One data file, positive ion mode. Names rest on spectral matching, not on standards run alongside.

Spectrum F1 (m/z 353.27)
m=67.0547;h=68 C5H7+
m=69.0703;h=16 C5H9+
m=79.0546;h=21 C6H7+
m=81.0702;h=100 C6H9+
m=93.0701;h=47 C7H9+
m=95.0857;h=89 C7H11+
m=105.0701;h=14 C8H9+
m=107.0856;h=45 C8H11+
m=109.1013;h=55 C8H13+
m=119.0855;h=18 C9H11+
m=121.1011;h=48
m=123.1167;h=31 C9H15+
m=131.0852;h=21 C10H11+
m=133.1010;h=20
m=135.1165;h=46
m=145.1009;h=19
m=147.1166;h=15
m=149.1322;h=31 C11H17+
m=159.1167;h=18 C12H15+
m=163.1479;h=17 C12H19+
m=173.1321;h=23 C13H17+
m=261.2206;h=40 C18H29O+ loss of C3H8O3
What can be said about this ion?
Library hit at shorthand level: MG 18:3 | C21H36O4 | [M+H]+. The chain is known only by its carbons and double bonds. Retention time: 6.4 min.

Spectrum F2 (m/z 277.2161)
m=55.0548;h=19 C4H7+
m=64.0245;h=32
m=67.0547;h=31 C5H7+
m=69.0704;h=29 C5H9+
m=79.0546;h=58 C6H7+
m=81.0702;h=54 C6H9+
m=91.0544;h=16 C7H7+
m=93.0701;h=100 C7H9+
m=95.0857;h=46 C7H11+
m=99.0443;h=31
m=105.0701;h=26 C8H9+
m=107.0856;h=75 C8H11+
m=109.1013;h=34 C8H13+
m=119.0856;h=26 C9H11+
m=121.1012;h=74
m=133.1008;h=24
m=135.1166;h=66
m=147.1169;h=21
m=149.1322;h=39 C11H17+
m=161.1325;h=17 C12H17+
m=201.1636;h=22
m=277.2160;h=22 precursor
Which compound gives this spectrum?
C18H30O3, seen as [M+H-H2O]+: FA 18:3;O. Retention time: 6.5 min.

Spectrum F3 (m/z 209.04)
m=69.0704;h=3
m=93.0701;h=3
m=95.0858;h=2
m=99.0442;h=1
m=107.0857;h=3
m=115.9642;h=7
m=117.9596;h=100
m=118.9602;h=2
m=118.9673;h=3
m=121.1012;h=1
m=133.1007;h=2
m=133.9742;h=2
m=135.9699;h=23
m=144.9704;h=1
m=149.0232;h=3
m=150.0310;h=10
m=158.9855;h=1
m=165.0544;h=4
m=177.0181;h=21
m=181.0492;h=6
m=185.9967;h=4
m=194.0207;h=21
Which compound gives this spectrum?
No confident match or formula. Retention time: 6.5 min.

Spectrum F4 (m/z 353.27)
m=67.0548;h=67 C5H7+
m=69.0704;h=16 C5H9+
m=79.0547;h=25 C6H7+
m=81.0703;h=100 C6H9+
m=93.0702;h=50 C7H9+
m=95.0858;h=85 C7H11+
m=107.0857;h=50 C8H11+
m=109.1014;h=51 C8H13+
m=119.0856;h=19 C9H11+
m=121.1012;h=50
m=123.1168;h=28 C9H15+
m=131.0855;h=26 C10H11+
m=133.1010;h=22
m=135.1167;h=44
m=145.1008;h=21
m=147.1166;h=19
m=149.1323;h=31 C11H17+
m=159.1167;h=20 C12H15+
m=163.1479;h=16 C12H19+
m=173.1323;h=23 C13H17+
m=187.1476;h=15 C14H19+
m=261.2209;h=47 C18H29O+ loss of C3H8O3
What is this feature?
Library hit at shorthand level: MG 18:3 | C21H36O4 | [M+H]+. Retention time: 6.5 min.

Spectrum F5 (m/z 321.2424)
m=55.0549;h=25 C4H7+
m=63.9786;h=39
m=67.0549;h=50 C5H7+
m=69.0705;h=42 C5H9+
m=79.0547;h=32 C6H7+
m=81.0704;h=65 C6H9+
m=91.0547;h=28 C7H7+
m=93.0703;h=45 C7H9+
m=95.0859;h=54 C7H11+
m=105.0701;h=57 C8H9+
m=107.0859;h=49 C8H11+
m=109.1013;h=43 C8H13+
m=119.0857;h=43 C9H11+
m=121.1012;h=31
m=131.0856;h=36 C10H11+
m=133.1012;h=62
m=135.1164;h=25
m=145.1010;h=37
m=147.1167;h=48
m=159.1167;h=26 C12H15+
m=163.1115;h=25 C11H15O+
m=275.2003;h=100 C18H27O2+ loss of C2H6O
Which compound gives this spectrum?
Formula only (level 4): C20H32O3, [M+H]+. Retention time: 6.5 min.

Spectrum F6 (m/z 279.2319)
m=55.0549;h=8 C4H7+
m=57.0706;h=5 C4H9+
m=67.0548;h=81 C5H7+
m=69.0704;h=15 C5H9+
m=79.0547;h=8 C6H7+
m=81.0704;h=100 C6H9+
m=83.0860;h=8 C6H11+
m=93.0702;h=14 C7H9+
m=95.0859;h=93 C7H11+
m=97.1014;h=5 C7H13+
m=107.0858;h=16 C8H11+
m=109.1014;h=34 C8H13+
m=121.1012;h=15
m=123.1170;h=16 C9H15+
m=131.0855;h=7 C10H11+
m=133.1013;h=5
m=135.1169;h=11
m=137.1324;h=9 C10H17+
m=149.0233;h=11
m=149.1323;h=7 C11H17+
m=159.1167;h=6
m=173.1326;h=7
What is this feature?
FA 18:2;O, C18H32O3, [M+H-H2O]+ (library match). (fatty acid). Retention time: 6.6 min.

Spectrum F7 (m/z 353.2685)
m=67.0548;h=73 C5H7+
m=69.0705;h=28 C5H9+
m=79.0547;h=25 C6H7+
m=81.0704;h=100 C6H9+
m=83.0861;h=24 C6H11+
m=93.0703;h=55 C7H9+
m=95.0859;h=88 C7H11+
m=107.0859;h=55 C8H11+
m=109.1015;h=60 C8H13+
m=119.0857;h=25 C9H11+
m=121.1014;h=65
m=123.1169;h=32 C9H15+
m=131.0855;h=27 C10H11+
m=133.1012;h=30
m=135.1169;h=51
m=145.1011;h=27
m=149.1326;h=37 C11H17+
m=159.1168;h=28 C12H15+
m=161.1326;h=19 C12H17+
m=163.1482;h=18 C12H19+
m=173.1327;h=26 C13H17+
m=261.2212;h=44 C18H29O+ loss of C3H8O3
Identity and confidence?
C21H36O4, seen as [M+H]+: MG 18:3. Double-bond position and branching are not determined. Retention time: 6.6 min.

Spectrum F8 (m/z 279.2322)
m=55.0549;h=6 C4H7+
m=67.0549;h=82 C5H7+
m=69.0705;h=13 C5H9+
m=79.0548;h=8 C6H7+
m=81.0704;h=100 C6H9+
m=83.0861;h=6 C6H11+
m=93.0704;h=12 C7H9+
m=95.0860;h=87 C7H11+
m=105.0703;h=5 C8H9+
m=107.0860;h=11 C8H11+
m=109.1015;h=32 C8H13+
m=119.0858;h=6 C9H11+
m=121.1017;h=11
m=123.1171;h=18 C9H15+
m=131.0856;h=7 C10H11+
m=133.1014;h=4
m=135.1170;h=8
m=137.1324;h=9 C10H17+
m=149.0236;h=7
m=149.1327;h=6 C11H17+
m=159.1169;h=4
m=173.1329;h=5
Identity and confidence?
Lipid FA 18:3 (C18H30O2, [M+H]+), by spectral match. Retention time: 6.6 min.

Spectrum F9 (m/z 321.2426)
m=55.0549;h=28 C4H7+
m=63.9943;h=46
m=67.0548;h=36 C5H7+
m=69.0706;h=20 C5H9+
m=79.0547;h=40 C6H7+
m=81.0704;h=52 C6H9+
m=83.0860;h=21 C6H11+
m=91.0547;h=24 C7H7+
m=93.0702;h=47 C7H9+
m=95.0859;h=38 C7H11+
m=97.1015;h=40 C7H13+
m=105.0702;h=30 C8H9+
m=107.0859;h=100 C8H11+
m=109.1014;h=24 C8H13+
m=119.0856;h=31 C9H11+
m=121.1012;h=27
m=125.0961;h=40
m=133.1013;h=39
m=145.1013;h=26
m=147.1164;h=24
m=149.0959;h=42 C10H13O+
m=275.2006;h=46
What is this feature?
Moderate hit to 5-(1,2,4a,5-tetramethyl-7-oxo-3,4,8,8a-tetrahydro-2H-naphthalen-1-yl)-3-methylpentanoic acid, CC1=CC(=O)CC2C1(C)CCC(C)C2(C)CCC(C)CC(=O)O; C20H32O3 as [M+H]+. The formula is firmer than the structure. Class: Prenol lipids. Retention time: 6.7 min.

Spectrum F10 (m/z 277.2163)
m=55.0549;h=15 C4H7+
m=67.0548;h=28 C5H7+
m=69.0704;h=17 C5H9+
m=79.0547;h=54 C6H7+
m=81.0703;h=40 C6H9+
m=83.0859;h=9 C6H11+
m=91.0545;h=11 C7H7+
m=93.0702;h=100 C7H9+
m=95.0858;h=35 C7H11+
m=97.1015;h=8 C7H13+
m=105.0701;h=14 C8H9+
m=107.0857;h=71 C8H11+
m=109.1012;h=16 C8H13+
m=119.0856;h=13 C9H11+
m=121.1012;h=66
m=131.0856;h=6 C10H11+
m=133.1010;h=17
m=135.1167;h=64
m=147.1166;h=11
m=149.1323;h=26 C11H17+
m=161.1319;h=7 C12H17+
m=277.2155;h=11 precursor
Annotation?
[M+H-H2O]+ of FA 18:3;O, C18H30O3; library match, given at the level the spectrum supports. Only the carbons, unsaturation and extra oxygens of the chain are known. Compound class: fatty acid. Retention time: 6.7 min.

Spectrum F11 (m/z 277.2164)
m=55.0549;h=17 C4H7+
m=67.0548;h=26 C5H7+
m=69.0705;h=16 C5H9+
m=79.0547;h=55 C6H7+
m=81.0704;h=32 C6H9+
m=83.0859;h=11 C6H11+
m=91.0545;h=10 C7H7+
m=93.0703;h=100 C7H9+
m=95.0859;h=28 C7H11+
m=97.1014;h=7 C7H13+
m=105.0702;h=15 C8H9+
m=107.0858;h=62 C8H11+
m=109.1014;h=16 C8H13+
m=119.0857;h=13 C9H11+
m=121.1013;h=67
m=133.1011;h=15
m=135.1168;h=63
m=147.1168;h=12
m=149.1323;h=27 C11H17+
m=161.1324;h=7 C12H17+
m=163.1478;h=7 C12H19+
m=277.2166;h=10 precursor
What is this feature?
Lipid FA 18:3;O (C18H30O3, [M+H-H2O]+), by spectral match. Only the carbons, unsaturation and extra oxygens of the chain are known. Retention time: 6.7 min.

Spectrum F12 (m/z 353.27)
m=67.0548;h=75 C5H7+
m=79.0547;h=35 C6H7+
m=81.0703;h=100 C6H9+
m=93.0702;h=71 C7H9+
m=95.0858;h=88 C7H11+
m=105.0700;h=23 C8H9+
m=107.0857;h=61 C8H11+
m=109.1013;h=47 C8H13+
m=119.0856;h=21 C9H11+
m=121.1012;h=55
m=123.1169;h=23 C9H15+
m=131.0855;h=30 C10H11+
m=133.1011;h=22
m=135.1167;h=49
m=145.1011;h=25
m=147.1167;h=19
m=149.1324;h=35 C11H17+
m=159.1167;h=20 C12H15+
m=161.1324;h=19 C12H17+
m=163.1478;h=21 C12H19+
m=173.1324;h=25 C13H17+
m=261.2211;h=32 C18H29O+ loss of C3H8O3
What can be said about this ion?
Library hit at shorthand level: MG 18:3 | C21H36O4 | [M+H]+. The chain is known only by its carbons and double bonds. (monoacylglycerol). Retention time: 6.8 min.

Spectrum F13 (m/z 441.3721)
m=69.0704;h=38 C5H9+
m=81.0704;h=63 C6H9+
m=93.0703;h=42 C7H9+
m=95.0858;h=100 C7H11+
m=105.0702;h=29 C8H9+
m=107.0857;h=68 C8H11+
m=109.1013;h=87 C8H13+
m=119.0857;h=48 C9H11+
m=121.1013;h=78
m=123.1169;h=45 C9H15+
m=133.1009;h=50
m=135.1167;h=66
m=137.1325;h=31 C10H17+
m=145.1009;h=29
m=147.1166;h=47
m=149.1324;h=48 C11H17+
m=159.1166;h=30 C12H15+
m=161.1328;h=34 C12H17+
m=175.1479;h=28 C13H19+
m=187.1480;h=29 C14H19+
m=189.1629;h=32
m=203.1794;h=27 C15H23+
Identity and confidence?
Neutral formula C30H48O2 ([M+H]+); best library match 22-Hydoxy-2-hopen-1-one, SMILES C1=CC(=O)C2(C)C(CCC3(C)C2CCC2C4(C)CCC(C(C)(C)O)C4CCC23C)C1(C)C. Retention time: 6.8 min.

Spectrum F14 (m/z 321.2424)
m=55.0549;h=30 C4H7+
m=57.0341;h=35 C3H5O+
m=67.0548;h=46 C5H7+
m=69.0704;h=32 C5H9+
m=79.0546;h=56 C6H7+
m=81.0703;h=71 C6H9+
m=91.0545;h=32 C7H7+
m=93.0703;h=61 C7H9+
m=95.0858;h=58 C7H11+
m=97.1016;h=33 C7H13+
m=105.0701;h=49 C8H9+
m=107.0858;h=80 C8H11+
m=109.1013;h=35 C8H13+
m=119.0856;h=57 C9H11+
m=121.1012;h=54
m=125.0960;h=33 C8H13O+
m=131.0854;h=29 C10H11+
m=133.1010;h=48
m=147.1166;h=38
m=149.0961;h=37 C10H13O+
m=219.1742;h=100 C15H23O+
m=275.2002;h=44 C18H27O2+ loss of C2H6O
Identity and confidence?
Ion C20H33O3+; neutral C20H32O3, RDBE 5; structure open. Retention time: 6.8 min.

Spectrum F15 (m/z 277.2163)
m=55.0549;h=12 C4H7+
m=67.0548;h=39 C5H7+
m=69.0705;h=20 C5H9+
m=79.0547;h=61 C6H7+
m=81.0703;h=60 C6H9+
m=83.0861;h=12 C6H11+
m=91.0547;h=12 C7H7+
m=93.0702;h=100 C7H9+
m=95.0859;h=46 C7H11+
m=105.0701;h=18 C8H9+
m=107.0857;h=68 C8H11+
m=109.1014;h=25 C8H13+
m=119.0855;h=16 C9H11+
m=121.1013;h=70
m=123.1171;h=9 C9H15+
m=133.1012;h=17
m=135.1167;h=59
m=147.1166;h=17
m=149.1322;h=28 C11H17+
m=161.1324;h=9 C12H17+
m=163.1480;h=8 C12H19+
m=277.2159;h=14 precursor
What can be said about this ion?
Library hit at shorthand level: FA 18:3;O | C18H30O3 | [M+H-H2O]+. Class: fatty acid. Retention time: 6.8 min.

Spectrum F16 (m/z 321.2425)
m=64.0861;h=36
m=67.0548;h=58 C5H7+
m=69.0705;h=33 C5H9+
m=79.0546;h=35 C6H7+
m=81.0703;h=100 C6H9+
m=91.0546;h=31 C7H7+
m=93.0703;h=64 C7H9+
m=95.0495;h=34 C6H7O+
m=95.0858;h=67 C7H11+
m=97.0651;h=31 C6H9O+
m=105.0702;h=53 C8H9+
m=107.0857;h=66 C8H11+
m=109.1013;h=39 C8H13+
m=119.0856;h=63 C9H11+
m=121.1011;h=41
m=123.0805;h=36 C8H11O+
m=133.1011;h=59
m=147.1166;h=49
m=149.0960;h=35 C10H13O+
m=159.1165;h=33 C12H15+
m=247.2055;h=33
m=275.2002;h=84
Which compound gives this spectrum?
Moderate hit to 5-(1,2,4a,5-tetramethyl-7-oxo-3,4,8,8a-tetrahydro-2H-naphthalen-1-yl)-3-methylpentanoic acid, CC1=CC(=O)CC2C1(C)CCC(C)C2(C)CCC(C)CC(=O)O; C20H32O3 as [M+H]+. The formula is firmer than the structure. Retention time: 6.8 min.

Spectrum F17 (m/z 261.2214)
m=67.0549;h=29 C5H7+
m=79.0547;h=24 C6H7+
m=81.0704;h=56 C6H9+
m=93.0702;h=50 C7H9+
m=95.0859;h=54 C7H11+
m=107.0858;h=52 C8H11+
m=109.1015;h=32 C8H13+
m=119.0856;h=26 C9H11+
m=121.1013;h=61
m=131.0856;h=30 C10H11+
m=133.1011;h=30
m=135.1168;h=55
m=145.1011;h=31
m=147.1167;h=33
m=149.1324;h=33 C11H17+
m=159.1167;h=29 C12H15+
m=161.1323;h=33 C12H17+
m=163.1481;h=29 C12H19+ loss of C6H10O
m=173.1325;h=32 C13H17+ loss of C5H12O
m=187.1481;h=28 C14H19+ loss of C4H10O
m=243.2106;h=100 C18H27+ loss of H2O
m=261.2211;h=58 precursor
What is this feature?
FA 18:3, C18H30O2, [M+H-H2O]+ (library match). The chain is known only by its carbons and double bonds. (fatty acid). Retention time: 6.9 min.

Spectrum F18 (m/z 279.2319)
m=55.0549;h=5 C4H7+
m=67.0549;h=85 C5H7+
m=69.0705;h=10 C5H9+
m=79.0547;h=6 C6H7+
m=81.0704;h=100 C6H9+
m=82.0736;h=4
m=83.0861;h=6 C6H11+
m=93.0704;h=9 C7H9+
m=95.0859;h=87 C7H11+
m=107.0859;h=7 C8H11+
m=109.1014;h=60 C8H13+
m=119.0858;h=4 C9H11+
m=121.1011;h=9
m=123.0806;h=3 C8H11O+
m=123.1169;h=31 C9H15+
m=131.0856;h=4 C10H11+
m=133.1013;h=4
m=135.1170;h=6
m=137.1327;h=9 C10H17+
m=149.1328;h=3 C11H17+
m=173.1326;h=3
m=279.2326;h=3 precursor
Annotation?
[M+H]+ of FA 18:3, C18H30O2; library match, given at the level the spectrum supports. Double-bond position and branching are not determined. Retention time: 7.0 min.

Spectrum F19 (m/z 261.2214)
m=67.0548;h=42 C5H7+
m=69.0706;h=34 C5H9+
m=79.0547;h=41 C6H7+
m=81.0704;h=69 C6H9+
m=93.0703;h=85 C7H9+
m=95.0859;h=74 C7H11+
m=105.0703;h=36 C8H9+
m=107.0859;h=84 C8H11+
m=109.1015;h=46 C8H13+
m=119.0856;h=47 C9H11+
m=121.1014;h=82
m=131.0856;h=44 C10H11+
m=133.1012;h=46
m=135.1169;h=63
m=145.1012;h=48
m=147.1168;h=53
m=159.1170;h=42 C12H15+
m=161.1326;h=40 C12H17+
m=173.1327;h=52 C13H17+ loss of C5H12O
m=187.1482;h=46 C14H19+ loss of C4H10O
m=243.2108;h=100 C18H27+ loss of H2O
m=261.2212;h=82 precursor
Best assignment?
FA 18:3, C18H30O2, [M+H-H2O]+ (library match). Belongs to fatty acid. Retention time: 7.0 min.

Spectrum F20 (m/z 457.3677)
m=81.0704;h=42 C6H9+
m=93.0704;h=31 C7H9+
m=95.0859;h=100 C7H11+
m=107.0858;h=59 C8H11+
m=109.1015;h=67 C8H13+
m=119.0857;h=36 C9H11+
m=121.1014;h=59
m=123.1170;h=27 C9H15+
m=133.1012;h=32
m=135.1170;h=51
m=147.1169;h=26
m=149.1325;h=43 C11H17+
m=161.1322;h=30 C12H17+
m=163.1482;h=96 C12H19+
m=173.1326;h=23 C13H17+
m=175.1482;h=30 C13H19+
m=177.1640;h=37 C13H21+
m=187.1483;h=24 C14H19+
m=189.1640;h=61 C14H21+
m=191.1794;h=42 C14H23+
m=203.1793;h=67 C15H23+
m=411.3630;h=38 C29H47O+ loss of CH2O2
Annotation?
[M+H]+, C30H48O3, CC1CCC2(C(=O)O)CCC3(C)C(=CCC4C5(C)CCC(O)C(C)(C)C5CCC43C)C2C1C, Ursolic acid [level 2] Regioisomers cannot be ruled out by MS2. Belongs to Lipids and lipid-like molecules / Prenol lipids. Retention time: 7.0 min.

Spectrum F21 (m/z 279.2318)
m=55.0549;h=7 C4H7+
m=57.0707;h=5 C4H9+
m=63.8980;h=11
m=67.0548;h=83 C5H7+
m=69.0705;h=14 C5H9+
m=79.0547;h=7 C6H7+
m=81.0704;h=100 C6H9+
m=83.0859;h=10 C6H11+
m=93.0702;h=11 C7H9+
m=95.0859;h=86 C7H11+
m=97.1018;h=5 C7H13+
m=107.0858;h=11 C8H11+
m=109.1014;h=49 C8H13+
m=119.0855;h=5 C9H11+
m=121.1012;h=11
m=123.1168;h=22 C9H15+
m=133.1012;h=6
m=135.1168;h=10
m=137.1326;h=9 C10H17+
m=147.1170;h=5
m=149.0234;h=12
m=149.1325;h=7 C11H17+
Identity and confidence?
[M+H-H2O]+ of FA 18:2;O, C18H32O3; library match, given at the level the spectrum supports. Belongs to fatty acid. Retention time: 7.0 min.

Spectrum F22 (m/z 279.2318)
m=55.0550;h=8 C4H7+
m=57.0706;h=7 C4H9+
m=67.0549;h=88 C5H7+
m=69.0705;h=15 C5H9+
m=79.0548;h=7 C6H7+
m=81.0704;h=100 C6H9+
m=83.0861;h=10 C6H11+
m=93.0703;h=14 C7H9+
m=95.0859;h=90 C7H11+
m=97.1016;h=6 C7H13+
m=105.0703;h=5 C8H9+
m=107.0858;h=13 C8H11+
m=109.1015;h=45 C8H13+
m=119.0858;h=6 C9H11+
m=121.1014;h=12
m=123.1170;h=20 C9H15+
m=131.0859;h=5 C10H11+
m=135.1169;h=11
m=137.1326;h=8 C10H17+
m=149.0233;h=14
m=149.1324;h=7 C11H17+
m=173.1329;h=5
Which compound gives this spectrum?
[M+H-H2O]+ of FA 18:2;O, C18H32O3; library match, given at the level the spectrum supports. (fatty acid). Retention time: 7.1 min.

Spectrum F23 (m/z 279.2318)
m=55.0549;h=5 C4H7+
m=67.0548;h=77 C5H7+
m=69.0705;h=8 C5H9+
m=79.0548;h=5 C6H7+
m=81.0703;h=100 C6H9+
m=82.0736;h=4
m=83.0859;h=5 C6H11+
m=93.0701;h=8 C7H9+
m=95.0858;h=82 C7H11+
m=96.0892;h=3
m=97.1014;h=3 C7H13+
m=107.0855;h=6 C8H11+
m=109.1013;h=37 C8H13+
m=121.1012;h=7
m=123.1168;h=17 C9H15+
m=131.0858;h=6 C10H11+
m=135.1169;h=6
m=137.1325;h=7 C10H17+
m=147.1165;h=3
m=149.1321;h=4 C11H17+
m=159.1167;h=3
m=173.1321;h=4
Identity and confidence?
Lipid FA 18:2;O (C18H32O3, [M+H-H2O]+), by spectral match. The places of the oxygens and of any double bond are not determined. Class: fatty acid. Retention time: 7.1 min.

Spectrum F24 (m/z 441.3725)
m=69.0704;h=24 C5H9+
m=81.0703;h=53 C6H9+
m=93.0701;h=35 C7H9+
m=95.0858;h=93 C7H11+
m=105.0700;h=22 C8H9+
m=107.0857;h=61 C8H11+
m=109.1013;h=100 C8H13+
m=119.0856;h=44 C9H11+
m=121.1012;h=66
m=123.1168;h=42 C9H15+
m=127.1118;h=24
m=133.1011;h=51
m=135.1167;h=76
m=145.1012;h=23
m=147.1167;h=52
m=149.1323;h=34 C11H17+
m=159.1166;h=31 C12H15+
m=161.1324;h=41 C12H17+
m=173.1319;h=21 C13H17+
m=189.1638;h=28 C14H21+
m=201.1634;h=34 C15H21+
m=203.1791;h=56 C15H23+
Best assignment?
Level 2: 22-Hydoxy-2-hopen-1-one | C30H48O2 | [M+H]+ | CC(C)(O)C1CCC2(C)C1CCC1(C)C2CCC2C3(C)C(=O)C=CC(C)(C)C3CCC21C Isomers are not excluded. Retention time: 7.1 min.

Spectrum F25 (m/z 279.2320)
m=55.0549;h=6 C4H7+
m=57.0705;h=4 C4H9+
m=67.0548;h=83 C5H7+
m=69.0704;h=14 C5H9+
m=79.0546;h=8 C6H7+
m=81.0703;h=100 C6H9+
m=83.0859;h=9 C6H11+
m=93.0702;h=12 C7H9+
m=95.0858;h=88 C7H11+
m=97.1013;h=6 C7H13+
m=105.0700;h=4 C8H9+
m=107.0857;h=12 C8H11+
m=109.1013;h=39 C8H13+
m=119.0856;h=6 C9H11+
m=121.1013;h=11
m=123.1169;h=18 C9H15+
m=131.0853;h=6 C10H11+
m=133.1010;h=5
m=135.1166;h=10
m=137.1323;h=8 C10H17+
m=149.0230;h=10
m=149.1323;h=6 C11H17+
Identity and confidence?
C18H32O3, seen as [M+H-H2O]+: FA 18:2;O. The places of the oxygens and of any double bond are not determined. Retention time: 7.2 min.

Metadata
Species: Euphorbiaceae
Acquired on: Q-Exactive Plus
Study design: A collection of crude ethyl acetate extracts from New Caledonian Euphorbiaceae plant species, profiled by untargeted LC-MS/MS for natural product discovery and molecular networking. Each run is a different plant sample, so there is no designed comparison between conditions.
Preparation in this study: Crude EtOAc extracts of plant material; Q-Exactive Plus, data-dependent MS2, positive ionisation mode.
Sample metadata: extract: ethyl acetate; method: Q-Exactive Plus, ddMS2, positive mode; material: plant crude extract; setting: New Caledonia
Data set: New Caledonian Euphorbiaceae part1
